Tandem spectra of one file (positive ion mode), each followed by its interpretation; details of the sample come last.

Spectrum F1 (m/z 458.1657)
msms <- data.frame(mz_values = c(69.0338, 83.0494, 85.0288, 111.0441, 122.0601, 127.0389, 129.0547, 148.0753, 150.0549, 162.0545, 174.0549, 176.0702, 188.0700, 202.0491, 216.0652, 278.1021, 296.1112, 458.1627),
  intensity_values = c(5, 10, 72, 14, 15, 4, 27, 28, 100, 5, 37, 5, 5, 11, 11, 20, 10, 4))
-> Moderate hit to {[2-O-(6-Deoxy-alpha-L-mannopyranosyl)-beta-D-glucopyranosyl]oxy}(4-hydroxyphenyl)acetonitrile, CC1OC(OC2C(OC(C#N)c3ccc(O)cc3)OC(CO)C(O)C2O)C(O)C(O)C1O; C20H27NO11 as [M+H]+. The formula is firmer than the structure. Compound class: Organic oxygen compounds > Organooxygen compounds. Eluted at 78 s.
Annotated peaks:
- 69.0338: C4H5O+
- 83.0494: C5H7O+
- 85.0288: C4H5O2+
- 111.0441: C6H7O2+
- 122.0601: C7H8NO+
- 127.0389: C6H7O3+
- 129.0547: C6H9O3+
- 148.0753: C9H10NO+
- 150.0549: C8H8NO2+
- 162.0545: C9H8NO2+
- 174.0549: C10H8NO2+
- 176.0702: C10H10NO2+
- 188.0700: C11H10NO2+
- 202.0491: C11H8NO3+
- 216.0652: C12H10NO3+
- 278.1021: C14H16NO5+
- 458.1627: precursor

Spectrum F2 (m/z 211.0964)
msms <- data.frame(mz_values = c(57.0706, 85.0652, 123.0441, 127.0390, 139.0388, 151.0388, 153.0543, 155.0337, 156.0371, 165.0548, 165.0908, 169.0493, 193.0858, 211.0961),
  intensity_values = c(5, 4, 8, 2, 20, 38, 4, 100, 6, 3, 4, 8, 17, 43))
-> Tentative: phlorisovalerophenone (C11H14O4, [M+H]+), CC(C)CC(=O)c1c(O)cc(O)cc1O, or a close isomer. Belongs to Organic oxygen compounds / Organooxygen compounds. Eluted at 154 s.
Annotated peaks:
- 123.0441: C7H7O2+
- 127.0390: C6H7O3+
- 139.0388: C7H7O3+
- 151.0388: C8H7O3+
- 153.0543: C8H9O3+
- 155.0337: C7H7O4+
- 165.0548: C9H9O3+
- 165.0908: C10H13O2+
- 169.0493: C8H9O4+
- 193.0858: C11H13O3+
- 211.0961: precursor

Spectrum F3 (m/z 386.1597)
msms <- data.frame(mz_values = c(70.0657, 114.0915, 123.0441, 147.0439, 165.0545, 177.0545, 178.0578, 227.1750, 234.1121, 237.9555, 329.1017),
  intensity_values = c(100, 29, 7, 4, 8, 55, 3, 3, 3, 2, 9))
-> No annotation. Eluted at 93 s.

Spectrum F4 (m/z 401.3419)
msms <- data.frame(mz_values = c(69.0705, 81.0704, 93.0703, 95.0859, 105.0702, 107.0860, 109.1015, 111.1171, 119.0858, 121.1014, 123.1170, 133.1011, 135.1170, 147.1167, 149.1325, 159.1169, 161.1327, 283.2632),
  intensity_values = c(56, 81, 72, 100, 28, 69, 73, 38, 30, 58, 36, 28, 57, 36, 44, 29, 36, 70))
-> Level 3: C27H44O2 | [M+H]+ | 7-Oxocholesterol or isomer | C12(C)CCC3C(C(=O)C=C4CC(O)CCC43C)C1CCC2C(C)CCCC(C)C The spectrum does not separate it from 24-oxocholesterol (LMST01010133) (CC(C)C(=O)CCC(C)C1CCC2C3CC=C4CC(O)CCC4(C)C3CCC12C). Compound class: Steroids and steroid derivatives. Eluted at 479 s.
Annotated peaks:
- 69.0705: C5H9+
- 81.0704: C6H9+
- 93.0703: C7H9+
- 95.0859: C7H11+
- 105.0702: C8H9+
- 107.0860: C8H11+
- 109.1015: C8H13+
- 111.1171: C8H15+
- 119.0858: C9H11+
- 123.1170: C9H15+
- 147.1167: C11H15+
- 149.1325: C11H17+
- 159.1169: C12H15+

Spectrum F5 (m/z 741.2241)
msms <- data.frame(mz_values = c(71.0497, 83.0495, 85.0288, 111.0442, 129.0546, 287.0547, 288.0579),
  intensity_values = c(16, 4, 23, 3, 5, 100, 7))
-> Neutral formula C33H40O19 ([M+H]+); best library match Clitorin, SMILES CC1OC(OCC2OC(Oc3c(-c4ccc(O)cc4)oc4cc(O)cc(O)c4c3=O)C(OC3OC(C)C(O)C(O)C3O)C(O)C2O)C(O)C(O)C1O. Ambiguous: Kaempferol-3-O-galactoside-6''-rhamnoside-3'''-rha (CC1OC(OC2C(O)C(C)OC(OCC3OC(Oc4c(-c5ccc(O)cc5)oc5cc(O)cc(O)c5c4=O)C(O)C(O)C3O)C2O)C(O)C(O)C1O) fits too. Belongs to Flavonoids. Eluted at 107 s.
Annotated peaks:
- 71.0497: C4H7O+
- 83.0495: C5H7O+
- 85.0288: C4H5O2+
- 111.0442: C6H7O2+
- 129.0546: C6H9O3+
- 287.0547: C15H11O6+

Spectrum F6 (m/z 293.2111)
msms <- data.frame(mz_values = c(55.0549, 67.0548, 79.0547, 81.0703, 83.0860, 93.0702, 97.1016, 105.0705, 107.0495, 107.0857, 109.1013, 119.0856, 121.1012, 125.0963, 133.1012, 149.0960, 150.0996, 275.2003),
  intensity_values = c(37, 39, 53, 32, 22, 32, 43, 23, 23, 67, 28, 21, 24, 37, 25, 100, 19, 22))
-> [M+H]+ of FA 18:4;O, C18H28O3; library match, given at the level the spectrum supports. Belongs to fatty acid. Eluted at 333 s.
Annotated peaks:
- 55.0549: C4H7+
- 67.0548: C5H7+
- 79.0547: C6H7+
- 81.0703: C6H9+
- 83.0860: C6H11+
- 93.0702: C7H9+
- 97.1016: C7H13+
- 105.0705: C8H9+
- 107.0495: C7H7O+
- 107.0857: C8H11+
- 109.1013: C8H13+
- 119.0856: C9H11+
- 125.0963: C8H13O+
- 149.0960: C10H13O+
- 275.2003: C18H27O2+

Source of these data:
Organism or sample type: Euphorbiaceae
MS platform: Q-Exactive Plus
Preparation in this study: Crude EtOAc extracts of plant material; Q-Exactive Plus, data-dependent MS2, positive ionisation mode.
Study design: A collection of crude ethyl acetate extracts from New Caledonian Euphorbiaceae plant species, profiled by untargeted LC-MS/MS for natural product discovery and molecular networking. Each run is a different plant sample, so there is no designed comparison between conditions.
Method: Q-Exactive Plus, ddMS2, positive mode
Setting: New Caledonia
Material: plant crude extract
Extract: ethyl acetate
Data set: New Caledonian Euphorbiaceae part1
MassIVE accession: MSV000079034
